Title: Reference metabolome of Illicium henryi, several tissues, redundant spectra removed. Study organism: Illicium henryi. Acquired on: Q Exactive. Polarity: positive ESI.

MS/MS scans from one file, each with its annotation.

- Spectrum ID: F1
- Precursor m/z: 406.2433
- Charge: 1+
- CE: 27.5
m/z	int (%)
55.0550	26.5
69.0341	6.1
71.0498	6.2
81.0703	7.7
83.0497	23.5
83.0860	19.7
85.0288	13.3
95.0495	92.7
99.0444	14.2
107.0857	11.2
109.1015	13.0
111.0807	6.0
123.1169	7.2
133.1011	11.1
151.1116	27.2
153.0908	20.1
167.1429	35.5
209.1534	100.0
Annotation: C19H36NO8+; most likely C19H32O8 as [M+NH4]+. No structure assigned. Estimated probability 0.99.
Fragment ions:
- m/z 209.1534 C13H21O2+
- m/z 167.1429 C11H19O+
- m/z 153.0908 C9H13O2+
- m/z 151.1116 C10H15O+
- m/z 133.1011 C10H13+
- m/z 123.1169 C9H15+
- m/z 111.0807 C7H11O+
- m/z 109.1015 C8H13+
- m/z 107.0857 C8H11+
- m/z 99.0444 C5H7O2+
- m/z 95.0495 C6H7O+
- m/z 85.0288 C4H5O2+
- m/z 83.0860 C6H11+
- m/z 83.0497 C5H7O+
- m/z 81.0703 C6H9+
- m/z 71.0498 C4H7O+
- m/z 69.0341 C4H5O+
- m/z 55.0550 C4H7+

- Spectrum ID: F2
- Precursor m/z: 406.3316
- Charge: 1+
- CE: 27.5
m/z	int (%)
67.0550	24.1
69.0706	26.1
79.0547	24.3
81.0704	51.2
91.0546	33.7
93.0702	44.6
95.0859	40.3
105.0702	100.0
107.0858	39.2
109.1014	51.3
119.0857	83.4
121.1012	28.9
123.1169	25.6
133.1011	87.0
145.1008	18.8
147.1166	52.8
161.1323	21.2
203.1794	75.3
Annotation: C25H44NO3+; most likely C25H40O3 as [M+NH4]+. No structure assigned. Estimated probability 0.95.
Fragment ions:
- m/z 203.1794 C15H23+
- m/z 161.1323 C12H17+
- m/z 147.1166 C11H15+
- m/z 145.1008 C11H13+
- m/z 133.1011 C10H13+
- m/z 123.1169 C9H15+
- m/z 121.1012 C9H13+
- m/z 119.0857 C9H11+
- m/z 109.1014 C8H13+
- m/z 107.0858 C8H11+
- m/z 105.0702 C8H9+
- m/z 95.0859 C7H11+
- m/z 93.0702 C7H9+
- m/z 91.0546 C7H7+
- m/z 81.0704 C6H9+
- m/z 79.0547 C6H7+
- m/z 69.0706 C5H9+
- m/z 67.0550 C5H7+

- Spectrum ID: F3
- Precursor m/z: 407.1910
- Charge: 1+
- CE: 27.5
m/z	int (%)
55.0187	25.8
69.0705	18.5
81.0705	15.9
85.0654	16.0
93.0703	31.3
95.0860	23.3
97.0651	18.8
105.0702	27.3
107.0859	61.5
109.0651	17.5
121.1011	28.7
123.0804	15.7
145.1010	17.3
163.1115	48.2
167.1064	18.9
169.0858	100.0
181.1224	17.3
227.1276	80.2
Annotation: C18H31O10+; most likely C18H30O10 as [M+H]+. No structure assigned. Estimated probability 0.76.
Fragment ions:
- m/z 227.1276 C12H19O4+
- m/z 181.1224 C11H17O2+
- m/z 169.0858 C9H13O3+
- m/z 167.1064 C10H15O2+
- m/z 163.1115 C11H15O+
- m/z 145.1010 C11H13+
- m/z 123.0804 C8H11O+
- m/z 121.1011 C9H13+
- m/z 109.0651 C7H9O+
- m/z 107.0859 C8H11+
- m/z 105.0702 C8H9+
- m/z 97.0651 C6H9O+
- m/z 95.0860 C7H11+
- m/z 93.0703 C7H9+
- m/z 85.0654 C5H9O+
- m/z 81.0705 C6H9+
- m/z 69.0705 C5H9+
- m/z 55.0187 C3H3O+
